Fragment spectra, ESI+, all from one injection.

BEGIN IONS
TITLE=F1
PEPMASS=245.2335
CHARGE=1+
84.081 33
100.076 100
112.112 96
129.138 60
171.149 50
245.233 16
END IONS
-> Level 2: N1-acetylspermine | C12H28N4O | [M+H]+ | CC(=O)NCCCNCCCCNCCCN. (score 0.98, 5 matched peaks). Elutes at 9.5 min.
Assigned peaks: 245.233 C12H29N4O+ precursor; 171.149 C9H19N2O+ (C3H10N2 lost); 129.138 C7H17N2+; 112.112 C7H14N+; 100.076 C5H10NO+; 84.081 C5H10N+

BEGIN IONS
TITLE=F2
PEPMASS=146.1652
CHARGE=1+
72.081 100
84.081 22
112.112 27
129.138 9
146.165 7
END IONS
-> [M+H]+, C7H19N3, NCCCCNCCCN, spermidine [level 2] A positional isomer or stereoisomer could give the same spectrum. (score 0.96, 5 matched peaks). Elutes at 9.5 min.
Assigned peaks: 146.165 C7H20N3+ precursor; 129.138 C7H17N2+ (NH3 lost); 72.081 C4H10N+ (C3H10N2 lost)

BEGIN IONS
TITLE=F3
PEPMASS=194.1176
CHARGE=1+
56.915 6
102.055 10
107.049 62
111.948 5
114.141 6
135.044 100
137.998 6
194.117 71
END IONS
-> Ion C11H16NO2+, likely [M+H]+ of C11H15NO2; structure open. Confidence 0.94. Elutes at 9.6 min.
Assigned peaks: 194.117 C11H16NO2+ precursor; 135.044 C8H7O2+ (C3H9N lost); 107.049 C7H7O+ (C4H9NO lost); 102.055 C4H8NO2+ (C7H8 lost)

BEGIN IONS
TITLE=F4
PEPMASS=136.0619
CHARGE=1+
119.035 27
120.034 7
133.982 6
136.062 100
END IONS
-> The ion is C5H6N5+. Confidence 1.00. Elutes at 9.6 min.
Assigned peaks: 136.062 C5H6N5+ precursor; 119.035 C5H3N4+ (NH3 lost)

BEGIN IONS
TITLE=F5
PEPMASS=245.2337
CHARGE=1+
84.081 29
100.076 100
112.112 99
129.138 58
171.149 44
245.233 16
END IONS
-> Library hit: N1-acetylspermine; C12H28N4O; [M+H]+; CC(=O)NCCCNCCCCNCCCN. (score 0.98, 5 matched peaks). Elutes at 9.6 min.
Assigned peaks: 245.233 C12H29N4O+ precursor; 171.149 C9H19N2O+ (C3H10N2 lost); 129.138 C7H17N2+; 112.112 C7H14N+; 100.076 C5H10NO+; 84.081 C5H10N+

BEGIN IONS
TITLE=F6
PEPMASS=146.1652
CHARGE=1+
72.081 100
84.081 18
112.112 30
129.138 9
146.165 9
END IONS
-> C7H19N3, seen as [M+H]+. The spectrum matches spermidine, C(N)CCNCCCCN (MSI level 2). Isomers are not excluded. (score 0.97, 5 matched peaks). Elutes at 9.6 min.
Assigned peaks: 146.165 C7H20N3+ precursor; 129.138 C7H17N2+ (NH3 lost); 72.081 C4H10N+ (C3H10N2 lost)

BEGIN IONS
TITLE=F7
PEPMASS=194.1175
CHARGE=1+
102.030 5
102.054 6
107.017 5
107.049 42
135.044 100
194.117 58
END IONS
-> The ion is C11H16NO2+. Confidence 0.99. Elutes at 9.6 min.
Assigned peaks: 194.117 C11H16NO2+ precursor; 135.044 C8H7O2+ (C3H9N lost); 107.049 C7H7O+ (C4H9NO lost); 102.054 C4H8NO2+ (C7H8 lost)

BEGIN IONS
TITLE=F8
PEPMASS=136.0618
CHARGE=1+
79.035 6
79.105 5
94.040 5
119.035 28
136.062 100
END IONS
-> The ion is C5H6N5+. Confidence 1.00. Elutes at 9.6 min.
Assigned peaks: 136.062 C5H6N5+ precursor; 119.035 C5H3N4+ (NH3 lost); 94.040 C4H4N3+ (CH2N2 lost)

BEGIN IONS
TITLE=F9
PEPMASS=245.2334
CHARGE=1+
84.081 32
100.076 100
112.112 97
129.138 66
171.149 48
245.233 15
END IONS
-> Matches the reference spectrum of N1-acetylspermine. Formula C12H28N4O, ion [M+H]+, structure N(CCCNCCCCNCCCN)C(C)=O. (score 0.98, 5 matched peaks). Elutes at 9.7 min.
Assigned peaks: 245.233 C12H29N4O+ precursor; 171.149 C9H19N2O+ (C3H10N2 lost); 129.138 C7H17N2+; 112.112 C7H14N+; 100.076 C5H10NO+; 84.081 C5H10N+

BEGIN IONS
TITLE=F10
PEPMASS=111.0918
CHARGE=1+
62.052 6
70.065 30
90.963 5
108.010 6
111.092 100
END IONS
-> The ion is C6H11N2+. Confidence 0.98. Elutes at 9.7 min.
Assigned peaks: 111.092 C6H11N2+ precursor; 70.065 C4H8N+ (C2H3N lost)

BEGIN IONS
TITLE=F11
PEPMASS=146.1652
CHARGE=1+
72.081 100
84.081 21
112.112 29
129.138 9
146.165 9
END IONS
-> [M+H]+, C7H19N3, NCCCCNCCCN, spermidine [level 2]. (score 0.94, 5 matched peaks). Elutes at 9.7 min.
Assigned peaks: 146.165 C7H20N3+ precursor; 129.138 C7H17N2+ (NH3 lost); 72.081 C4H10N+ (C3H10N2 lost)

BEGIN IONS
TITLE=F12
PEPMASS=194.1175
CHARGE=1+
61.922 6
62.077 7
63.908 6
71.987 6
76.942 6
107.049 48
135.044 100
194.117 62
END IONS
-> The ion is C11H16NO2+. Confidence 0.99. Elutes at 9.7 min.
Assigned peaks: 194.117 C11H16NO2+ precursor; 135.044 C8H7O2+ (C3H9N lost); 107.049 C7H7O+ (C4H9NO lost)

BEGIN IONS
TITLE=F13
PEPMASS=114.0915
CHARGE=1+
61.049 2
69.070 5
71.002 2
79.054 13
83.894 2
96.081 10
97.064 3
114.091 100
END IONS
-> The ion is C6H12NO+. Confidence 1.00. Elutes at 9.8 min.
Assigned peaks: 114.091 C6H12NO+ precursor; 97.064 C6H9O+ (NH3 lost); 96.081 C6H10N+ (H2O lost); 79.054 C6H7+ (H2O + NH3 lost); 69.070 C5H9+ (CH3NO lost)

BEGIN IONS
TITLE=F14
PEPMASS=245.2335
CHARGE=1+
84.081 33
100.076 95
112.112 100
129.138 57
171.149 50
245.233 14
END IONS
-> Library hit: N1-acetylspermine; C12H28N4O; [M+H]+; CC(=O)NCCCNCCCCNCCCN. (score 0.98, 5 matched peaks). Elutes at 9.8 min.
Assigned peaks: 245.233 C12H29N4O+ precursor; 171.149 C9H19N2O+ (C3H10N2 lost); 129.138 C7H17N2+; 112.112 C7H14N+; 100.076 C5H10NO+; 84.081 C5H10N+

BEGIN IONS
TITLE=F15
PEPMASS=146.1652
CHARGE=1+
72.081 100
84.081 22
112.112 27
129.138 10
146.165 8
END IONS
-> C7H19N3, seen as [M+H]+. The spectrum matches spermidine, NCCCCNCCCN (MSI level 2). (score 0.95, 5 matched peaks). Elutes at 9.8 min.
Assigned peaks: 146.165 C7H20N3+ precursor; 129.138 C7H17N2+ (NH3 lost); 72.081 C4H10N+ (C3H10N2 lost)

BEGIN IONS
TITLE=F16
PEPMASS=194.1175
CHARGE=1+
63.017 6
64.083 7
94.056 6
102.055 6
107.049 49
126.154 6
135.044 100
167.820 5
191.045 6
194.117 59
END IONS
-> The ion is C11H16NO2+. Confidence 1.00. Elutes at 9.8 min.
Candidates, with the chance of each: (4-carboxyphenyl)methyl-trimethylazanium, C[N+](C)(C)Cc1ccc(C(=O)O)cc1 as [M]+ (0.14); 2-phenyl-2-(trimethylazaniumyl)acetate, C[N+](C)(C)C(C(=O)[O-])c1ccccc1 as [M+H]+ (0.03); C[N+](C)(C)CC(=O)c1ccc(O)cc1 as [M]+ (in silico) (0.03); none of these (0.80)
Assigned peaks: 194.117 C11H16NO2+ precursor; 135.044 C8H7O2+ (C3H9N lost); 107.049 C7H7O+ (C4H9NO lost); 102.055 C4H8NO2+ (C7H8 lost)

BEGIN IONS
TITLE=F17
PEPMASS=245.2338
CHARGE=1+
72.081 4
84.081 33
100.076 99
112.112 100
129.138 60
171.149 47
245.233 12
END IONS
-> [M+H]+, C12H28N4O, CC(=O)NCCCNCCCCNCCCN, N1-acetylspermine [level 2]. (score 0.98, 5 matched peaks). Elutes at 9.9 min.
Assigned peaks: 245.233 C12H29N4O+ precursor; 171.149 C9H19N2O+ (C3H10N2 lost); 129.138 C7H17N2+; 112.112 C7H14N+; 100.076 C5H10NO+; 84.081 C5H10N+

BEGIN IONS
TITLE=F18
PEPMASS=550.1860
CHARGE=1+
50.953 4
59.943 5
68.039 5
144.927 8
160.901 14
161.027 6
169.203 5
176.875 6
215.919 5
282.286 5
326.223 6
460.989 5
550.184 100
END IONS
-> Unassigned. Elutes at 9.9 min.

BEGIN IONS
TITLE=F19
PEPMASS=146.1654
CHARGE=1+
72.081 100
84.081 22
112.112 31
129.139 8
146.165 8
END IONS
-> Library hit: spermidine; C7H19N3; [M+H]+; C(CCCN)NCCCN. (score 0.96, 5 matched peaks). Elutes at 9.9 min.
Assigned peaks: 146.165 C7H20N3+ precursor; 129.139 C7H17N2+ (NH3 lost); 72.081 C4H10N+ (C3H10N2 lost)

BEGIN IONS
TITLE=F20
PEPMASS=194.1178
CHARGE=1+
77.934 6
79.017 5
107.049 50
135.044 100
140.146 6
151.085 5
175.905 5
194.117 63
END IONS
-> The ion is C11H16NO2+. Confidence 1.00. Elutes at 9.9 min.
Assigned peaks: 194.117 C11H16NO2+ precursor; 135.044 C8H7O2+ (C3H9N lost); 107.049 C7H7O+ (C4H9NO lost)

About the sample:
Instrument: Thermo Fusion
Sample metadata: material: metabolite standards; run type: standard; method: positive ion mode
Project: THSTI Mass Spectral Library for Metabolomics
